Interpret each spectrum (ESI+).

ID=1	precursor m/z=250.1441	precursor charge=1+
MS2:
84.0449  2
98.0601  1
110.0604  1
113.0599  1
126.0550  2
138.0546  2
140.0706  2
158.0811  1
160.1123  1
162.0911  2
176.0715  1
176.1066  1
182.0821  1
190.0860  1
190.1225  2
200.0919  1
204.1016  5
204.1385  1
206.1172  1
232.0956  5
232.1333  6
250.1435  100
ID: Composition C14H20NO3+; not identified further. It comes off at 57 s.
Annotated peaks: 84.0449 = C4H6NO+; 98.0601 = C5H8NO+; 110.0604 = C6H8NO+; 113.0599 = C6H9O2+; 126.0550 = C6H8NO2+; 138.0546 = C7H8NO2+; 140.0706 = C7H10NO2+; 158.0811 = C7H12NO3+ (C7H8 lost); 160.1123 = C11H14N+ (C3H6O3 lost); 162.0911 = C10H12NO+ (C4H8O2 lost); 176.0715 = C10H10NO2+ (C4H10O lost); 182.0821 = C9H12NO3+ (C5H8 lost); 190.0860 = C11H12NO2+ (C3H8O lost); 190.1225 = C12H16NO+ (C2H4O2 lost); 204.1016 = C12H14NO2+ (C2H6O lost); 204.1385 = C13H18NO+ (CH2O2 lost); 232.1333 = C14H18NO2+ (H2O lost); 250.1435 = C14H20NO3+ (precursor)

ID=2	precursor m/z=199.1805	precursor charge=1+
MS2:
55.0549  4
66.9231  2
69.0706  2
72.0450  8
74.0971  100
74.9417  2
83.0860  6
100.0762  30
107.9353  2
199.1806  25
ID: Ion C11H23N2O+, likely [M+H]+ of C11H22N2O; structure open. Class: Organic carbonic acids and derivatives. It comes off at 6 s.
Annotated peaks: 72.0450 = C3H6NO+; 74.0971 = C4H12N+; 83.0860 = C6H11+; 100.0762 = C5H10NO+ (C6H13N lost); 199.1806 = C11H23N2O+ (precursor)
Possible structures for C11H22N2O [M+H]+ (probability): 20% 3-cyclohexyl-1,1-diethylurea, CCN(CC)C(=O)NC1CCCCC1; 80% something else

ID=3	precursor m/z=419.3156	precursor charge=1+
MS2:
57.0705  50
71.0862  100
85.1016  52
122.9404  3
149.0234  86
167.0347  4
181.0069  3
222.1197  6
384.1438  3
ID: Composition C26H43O4+; not identified further. Class: Benzene and substituted derivatives. It comes off at 3 s.
Annotated peaks: 57.0705 = C4H9+; 71.0862 = C5H11+; 85.1016 = C6H13+; 149.0234 = C8H5O3+

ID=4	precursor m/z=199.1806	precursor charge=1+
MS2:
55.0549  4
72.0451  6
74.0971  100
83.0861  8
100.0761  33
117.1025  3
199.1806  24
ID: Ion C11H23N2O+, likely [M+H]+ of C11H22N2O; structure open. Class: Organic carbonic acids and derivatives. It comes off at 28 s.
Annotated peaks: 72.0451 = C3H6NO+; 74.0971 = C4H12N+; 83.0861 = C6H11+; 100.0761 = C5H10NO+ (C6H13N lost); 199.1806 = C11H23N2O+ (precursor)
Possible structures for C11H22N2O [M+H]+ (probability): 20% 3-cyclohexyl-1,1-diethylurea, CCN(CC)C(=O)NC1CCCCC1; 80% something else

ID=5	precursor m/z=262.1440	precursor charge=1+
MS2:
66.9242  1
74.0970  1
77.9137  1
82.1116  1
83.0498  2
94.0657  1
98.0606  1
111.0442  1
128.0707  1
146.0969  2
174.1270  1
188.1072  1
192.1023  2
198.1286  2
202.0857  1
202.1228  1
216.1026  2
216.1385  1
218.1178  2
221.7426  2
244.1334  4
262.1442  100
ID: Composition C15H20NO3+; not identified further. It comes off at 59 s.
Annotated peaks: 74.0970 = C4H12N+; 83.0498 = C5H7O+; 94.0657 = C6H8N+; 98.0606 = C5H8NO+; 111.0442 = C6H7O2+; 128.0707 = C6H10NO2+; 146.0969 = C10H12N+; 188.1072 = C12H14NO+ (C3H6O2 lost); 192.1023 = C11H14NO2+ (C4H6O lost); 198.1286 = C14H16N+ (CH2O2 + H2O lost); 202.1228 = C13H16NO+ (C2H4O2 lost); 216.1026 = C13H14NO2+ (C2H6O lost); 216.1385 = C14H18NO+ (CH2O2 lost); 218.1178 = C13H16NO2+ (C2H4O lost); 244.1334 = C15H18NO2+ (H2O lost); 262.1442 = C15H20NO3+ (precursor)

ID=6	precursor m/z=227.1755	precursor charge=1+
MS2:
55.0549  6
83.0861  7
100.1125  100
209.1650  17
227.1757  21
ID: Composition C12H23N2O2+; not identified further. It comes off at 28 s.
Annotated peaks: 55.0549 = C4H7+; 83.0861 = C6H11+; 100.1125 = C6H14N+; 209.1650 = C12H21N2O+ (H2O lost); 227.1757 = C12H23N2O2+ (precursor)

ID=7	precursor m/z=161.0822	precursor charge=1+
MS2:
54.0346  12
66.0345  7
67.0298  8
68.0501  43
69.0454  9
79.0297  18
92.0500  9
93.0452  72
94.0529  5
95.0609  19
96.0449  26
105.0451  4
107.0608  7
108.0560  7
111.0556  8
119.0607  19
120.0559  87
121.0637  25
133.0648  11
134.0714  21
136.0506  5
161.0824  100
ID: Composition C8H9N4+; not identified further. It comes off at 8 s.
Annotated peaks: 54.0346 = C3H4N+; 66.0345 = C4H4N+ (C4H5N3 lost); 67.0298 = C3H3N2+ (C5H6N2 lost); 68.0501 = C4H6N+ (C4H3N3 lost); 69.0454 = C3H5N2+ (C5H4N2 lost); 79.0297 = C4H3N2+ (C4H6N2 lost); 92.0500 = C6H6N+ (C2H3N3 lost); 93.0452 = C5H5N2+ (C3H4N2 lost); 95.0609 = C5H7N2+ (C3H2N2 lost); 105.0451 = C6H5N2+ (C2H4N2 lost); 107.0608 = C6H7N2+ (C2H2N2 lost); 108.0560 = C5H6N3+ (C3H3N lost); 119.0607 = C7H7N2+ (CH2N2 lost); 120.0559 = C6H6N3+ (C2H3N lost); 121.0637 = C6H7N3+•; 133.0648 = C7H7N3+•; 134.0714 = C7H8N3+ (HCN lost); 161.0824 = C8H9N4+ (precursor)

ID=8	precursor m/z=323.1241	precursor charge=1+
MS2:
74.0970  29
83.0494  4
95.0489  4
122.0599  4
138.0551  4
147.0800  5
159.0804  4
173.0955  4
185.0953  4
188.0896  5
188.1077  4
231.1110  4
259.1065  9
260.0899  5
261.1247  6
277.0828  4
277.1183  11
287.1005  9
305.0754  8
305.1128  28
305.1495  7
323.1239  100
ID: Composition C15H19N2O6+; not identified further. It comes off at 60 s.
Annotated peaks: 74.0970 = C4H12N+; 83.0494 = C5H7O+; 95.0489 = C6H7O+; 122.0599 = C7H8NO+; 138.0551 = C7H8NO2+; 147.0800 = C10H11O+; 159.0804 = C11H11O+; 188.1077 = C12H14NO+; 259.1065 = C11H17NO6+•; 261.1247 = C14H17N2O3+ (CH2O3 lost); 277.0828 = C13H13N2O5+ (C2H6O lost); 277.1183 = C14H17N2O4+ (CH2O2 lost); 323.1239 = C15H19N2O6+ (precursor)

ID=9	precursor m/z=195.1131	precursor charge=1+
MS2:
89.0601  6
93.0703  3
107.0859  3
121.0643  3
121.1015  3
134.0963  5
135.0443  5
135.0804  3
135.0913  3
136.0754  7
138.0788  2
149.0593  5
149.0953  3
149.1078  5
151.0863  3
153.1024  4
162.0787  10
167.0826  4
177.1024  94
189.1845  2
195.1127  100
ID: Composition C10H15N2O2+; not identified further. It comes off at 61 s.
Annotated peaks: 134.0963 = C9H12N+ (CH3NO2 lost); 135.0443 = C8H7O2+ (C2H8N2 lost); 136.0754 = C8H10NO+ (C2H5NO lost); 149.0593 = C9H9O2+ (CH6N2 lost); 149.1078 = C9H13N2+ (CH2O2 lost); 153.1024 = C8H13N2O+ (C2H2O lost); 162.0787 = C9H10N2O+•; 167.0826 = C8H11N2O2+ (C2H4 lost); 177.1024 = C10H13N2O+ (H2O lost); 195.1127 = C10H15N2O2+ (precursor)

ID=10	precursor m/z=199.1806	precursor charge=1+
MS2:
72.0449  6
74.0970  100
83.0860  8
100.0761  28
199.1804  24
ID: Ion C11H23N2O+, likely [M+H]+ of C11H22N2O; structure open. Class: Organic carbonic acids and derivatives. It comes off at 12 s.
Annotated peaks: 72.0449 = C3H6NO+; 74.0970 = C4H12N+; 83.0860 = C6H11+; 100.0761 = C5H10NO+ (C6H13N lost); 199.1804 = C11H23N2O+ (precursor)
Possible structures for C11H22N2O [M+H]+ (probability): 20% 3-cyclohexyl-1,1-diethylurea, CCN(CC)C(=O)NC1CCCCC1; 80% something else

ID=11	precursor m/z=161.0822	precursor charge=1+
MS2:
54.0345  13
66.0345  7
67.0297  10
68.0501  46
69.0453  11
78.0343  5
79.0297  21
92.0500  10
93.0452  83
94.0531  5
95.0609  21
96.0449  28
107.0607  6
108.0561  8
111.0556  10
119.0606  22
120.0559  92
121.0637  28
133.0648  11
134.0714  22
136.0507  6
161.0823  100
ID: Composition C8H9N4+; not identified further. It comes off at 3 s.
Annotated peaks: 54.0345 = C3H4N+; 66.0345 = C4H4N+ (C4H5N3 lost); 67.0297 = C3H3N2+ (C5H6N2 lost); 68.0501 = C4H6N+ (C4H3N3 lost); 69.0453 = C3H5N2+ (C5H4N2 lost); 78.0343 = C5H4N+ (C3H5N3 lost); 79.0297 = C4H3N2+ (C4H6N2 lost); 92.0500 = C6H6N+ (C2H3N3 lost); 93.0452 = C5H5N2+ (C3H4N2 lost); 95.0609 = C5H7N2+ (C3H2N2 lost); 107.0607 = C6H7N2+ (C2H2N2 lost); 108.0561 = C5H6N3+ (C3H3N lost); 119.0606 = C7H7N2+ (CH2N2 lost); 120.0559 = C6H6N3+ (C2H3N lost); 121.0637 = C6H7N3+•; 133.0648 = C7H7N3+•; 134.0714 = C7H8N3+ (HCN lost); 161.0823 = C8H9N4+ (precursor)

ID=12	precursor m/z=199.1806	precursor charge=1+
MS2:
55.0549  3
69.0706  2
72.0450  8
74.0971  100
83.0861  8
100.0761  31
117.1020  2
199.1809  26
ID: Ion C11H23N2O+, likely [M+H]+ of C11H22N2O; structure open. Class: Organic carbonic acids and derivatives. It comes off at 23 s.
Annotated peaks: 72.0450 = C3H6NO+; 74.0971 = C4H12N+; 83.0861 = C6H11+; 100.0761 = C5H10NO+ (C6H13N lost); 199.1809 = C11H23N2O+ (precursor)
Possible structures for C11H22N2O [M+H]+ (probability): 20% 3-cyclohexyl-1,1-diethylurea, CCN(CC)C(=O)NC1CCCCC1; 80% something else

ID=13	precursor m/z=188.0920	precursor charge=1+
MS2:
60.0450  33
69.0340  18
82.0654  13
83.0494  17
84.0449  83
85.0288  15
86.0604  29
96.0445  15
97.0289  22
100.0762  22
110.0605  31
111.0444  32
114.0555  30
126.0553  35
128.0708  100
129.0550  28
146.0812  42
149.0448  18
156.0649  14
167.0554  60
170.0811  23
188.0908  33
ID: Composition C8H14NO4+; not identified further. Class: Organooxygen compounds. It comes off at 65 s.
Annotated peaks: 60.0450 = C2H6NO+; 69.0340 = C4H5O+; 82.0654 = C5H8N+; 83.0494 = C5H7O+; 84.0449 = C4H6NO+; 85.0288 = C4H5O2+; 86.0604 = C4H8NO+; 96.0445 = C5H6NO+ (C3H8O3 lost); 97.0289 = C5H5O2+ (C3H9NO2 lost); 100.0762 = C5H10NO+ (C3H4O3 lost); 110.0605 = C6H8NO+ (C2H6O3 lost); 111.0444 = C6H7O2+ (C2H7NO2 lost); 114.0555 = C5H8NO2+ (C3H6O2 lost); 126.0553 = C6H8NO2+ (C2H6O2 lost); 128.0708 = C6H10NO2+ (C2H4O2 lost); 129.0550 = C6H9O3+ (C2H5NO lost); 146.0812 = C6H12NO3+ (C2H2O lost); 170.0811 = C8H12NO3+ (H2O lost); 188.0908 = C8H14NO4+ (precursor)
Possible structures for C8H15NO5 [M+H-H2O]+ (probability): 30% 2-(Acetylamino)-2,6-Dideoxy-Alpha-Galactopyranose, CC(=O)NC1C(O)OC(C)C(O)C1O; 17% 3-acetamido-3,6-dideoxy-glucose, CC(=O)NC1C(O)C(C)OC(O)C1O; 53% something else

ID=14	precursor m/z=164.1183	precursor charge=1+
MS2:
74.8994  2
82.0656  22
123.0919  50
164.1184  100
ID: Composition C9H14N3+; not identified further. It comes off at 12 s.
Annotated peaks: 82.0656 = C5H8N+ (C4H6N2 lost); 123.0919 = C7H11N2+ (C2H3N lost); 164.1184 = C9H14N3+ (precursor)

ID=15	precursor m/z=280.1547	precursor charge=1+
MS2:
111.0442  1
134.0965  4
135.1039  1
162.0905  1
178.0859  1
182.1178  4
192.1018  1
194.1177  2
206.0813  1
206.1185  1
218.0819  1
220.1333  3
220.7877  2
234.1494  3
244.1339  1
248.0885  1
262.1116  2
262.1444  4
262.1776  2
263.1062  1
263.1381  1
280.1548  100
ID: Composition C15H22NO4+; not identified further. It comes off at 62 s.
Annotated peaks: 111.0442 = C6H7O2+; 134.0965 = C9H12N+; 135.1039 = C9H13N+•; 178.0859 = C10H12NO2+; 182.1178 = C10H16NO2+ (C5H6O2 lost); 192.1018 = C11H14NO2+ (C4H8O2 lost); 194.1177 = C11H16NO2+ (C4H6O2 lost); 206.0813 = C11H12NO3+ (C4H10O lost); 206.1185 = C12H16NO2+ (C3H6O2 lost); 218.0819 = C12H12NO3+ (C3H10O lost); 220.1333 = C13H18NO2+ (C2H4O2 lost); 234.1494 = C14H20NO2+ (CH2O2 lost); 244.1339 = C15H18NO2+ (2 H2O lost); 262.1444 = C15H20NO3+ (H2O lost); 280.1548 = C15H22NO4+ (precursor)

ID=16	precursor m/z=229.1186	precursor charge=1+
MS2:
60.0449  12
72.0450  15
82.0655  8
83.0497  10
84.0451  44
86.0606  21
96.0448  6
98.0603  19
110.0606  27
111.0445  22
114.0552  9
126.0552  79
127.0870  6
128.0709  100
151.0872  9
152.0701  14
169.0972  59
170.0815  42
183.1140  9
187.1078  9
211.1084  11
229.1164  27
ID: Composition C10H17N2O4+; not identified further. It comes off at 61 s.
Annotated peaks: 60.0449 = C2H6NO+; 72.0450 = C3H6NO+; 82.0655 = C5H8N+; 83.0497 = C5H7O+; 84.0451 = C4H6NO+; 86.0606 = C4H8NO+; 96.0448 = C5H6NO+; 98.0603 = C5H8NO+; 110.0606 = C6H8NO+; 111.0445 = C6H7O2+; 114.0552 = C5H8NO2+; 126.0552 = C6H8NO2+; 127.0870 = C6H11N2O+; 128.0709 = C6H10NO2+; 151.0872 = C8H11N2O+ (C2H6O3 lost); 169.0972 = C8H13N2O2+ (C2H4O2 lost); 170.0815 = C8H12NO3+ (C2H5NO lost); 183.1140 = C9H15N2O2+ (CH2O2 lost); 187.1078 = C8H15N2O3+ (C2H2O lost); 211.1084 = C10H15N2O3+ (H2O lost); 229.1164 = C10H17N2O4+ (precursor)

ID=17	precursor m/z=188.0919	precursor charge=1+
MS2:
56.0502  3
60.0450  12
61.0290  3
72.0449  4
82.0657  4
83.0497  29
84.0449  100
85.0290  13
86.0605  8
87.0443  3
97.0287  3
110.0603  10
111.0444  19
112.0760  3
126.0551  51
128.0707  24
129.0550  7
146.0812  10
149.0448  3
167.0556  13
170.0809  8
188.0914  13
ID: Composition C8H14NO4+; not identified further. Class: Organooxygen compounds. It comes off at 59 s.
Annotated peaks: 60.0450 = C2H6NO+; 83.0497 = C5H7O+; 84.0449 = C4H6NO+; 85.0290 = C4H5O2+; 86.0605 = C4H8NO+; 110.0603 = C6H8NO+ (C2H6O3 lost); 111.0444 = C6H7O2+ (C2H7NO2 lost); 126.0551 = C6H8NO2+ (C2H6O2 lost); 128.0707 = C6H10NO2+ (C2H4O2 lost); 129.0550 = C6H9O3+ (C2H5NO lost); 146.0812 = C6H12NO3+ (C2H2O lost); 170.0809 = C8H12NO3+ (H2O lost); 188.0914 = C8H14NO4+ (precursor)

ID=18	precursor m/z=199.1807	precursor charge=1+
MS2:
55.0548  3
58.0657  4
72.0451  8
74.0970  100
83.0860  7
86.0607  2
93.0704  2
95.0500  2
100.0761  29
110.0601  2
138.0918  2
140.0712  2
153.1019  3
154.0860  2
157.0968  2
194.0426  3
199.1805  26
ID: Ion C11H23N2O+, likely [M+H]+ of C11H22N2O; structure open. Class: Organic carbonic acids and derivatives. It comes off at 65 s.
Annotated peaks: 72.0451 = C3H6NO+; 74.0970 = C4H12N+; 83.0860 = C6H11+; 100.0761 = C5H10NO+ (C6H13N lost); 199.1805 = C11H23N2O+ (precursor)
Possible structures for C11H22N2O [M+H]+ (probability): 20% 3-cyclohexyl-1,1-diethylurea, CCN(CC)C(=O)NC1CCCCC1; 80% something else

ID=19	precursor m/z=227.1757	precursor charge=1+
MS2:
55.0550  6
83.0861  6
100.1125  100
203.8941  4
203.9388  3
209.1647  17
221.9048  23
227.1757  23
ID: Composition C12H23N2O2+; not identified further. It comes off at 18 s.
Annotated peaks: 55.0550 = C4H7+; 83.0861 = C6H11+; 100.1125 = C6H14N+; 209.1647 = C12H21N2O+ (H2O lost); 227.1757 = C12H23N2O2+ (precursor)
Possible structures for C12H22N2O2 [M+H]+ (probability): 38% 1,8-diazacyclotetradecane-2,7-dione, O=C1CCCCC(=O)NCCCCCCN1; 62% something else

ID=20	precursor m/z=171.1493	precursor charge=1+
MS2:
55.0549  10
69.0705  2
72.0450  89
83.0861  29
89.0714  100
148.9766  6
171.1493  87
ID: Ion C9H19N2O+, likely [M+H]+ of C9H18N2O; structure open. It comes off at 27 s.
Annotated peaks: 55.0549 = C4H7+; 72.0450 = C3H6NO+ (C6H13N lost); 83.0861 = C6H11+ (C3H8N2O lost); 89.0714 = C3H9N2O+ (C6H10 lost); 171.1493 = C9H19N2O+ (precursor)
Possible structures for C9H18N2O [M+H]+ (probability): 14% 3-Cyclohexyl-1,1-dimethylurea, CN(C)C(=O)NC1CCCCC1; 86% something else

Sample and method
Source given for the study: environmental samples
Acquired on: Q Exactive HF
Preparation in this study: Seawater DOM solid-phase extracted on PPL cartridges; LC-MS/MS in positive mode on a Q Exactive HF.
Material: seawater dissolved organic matter
Method: LC-MS/MS positive mode, Q Exactive HF
Setting: ocean cast 67
Extract: PPL solid-phase extraction
Study: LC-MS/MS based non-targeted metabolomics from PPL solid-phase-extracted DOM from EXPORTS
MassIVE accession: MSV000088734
